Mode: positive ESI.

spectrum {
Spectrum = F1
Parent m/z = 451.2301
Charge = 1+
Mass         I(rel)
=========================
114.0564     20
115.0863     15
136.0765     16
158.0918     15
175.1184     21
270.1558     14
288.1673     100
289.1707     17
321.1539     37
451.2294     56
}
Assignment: Likely formula C20H30N6O6 ([M+H]+, ion C20H31N6O6+). Eluted at 3.2 min.
Assigned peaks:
115.0863: C5H11N2O+
136.0765: C8H10NO+
158.0918: C6H12N3O2+
175.1184: C6H15N4O2+
270.1558: C11H20N5O3+
288.1673: C11H22N5O4+
451.2294: C20H31N6O6+ (precursor)

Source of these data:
Organism: Kyphosus sandwicensis
Mass spectrometer: maXis
Preparation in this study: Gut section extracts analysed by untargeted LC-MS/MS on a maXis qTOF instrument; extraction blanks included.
This injection: setting: farmed; treatment: mixed Sargassum and Gracilaria diet; material: stomach
Project: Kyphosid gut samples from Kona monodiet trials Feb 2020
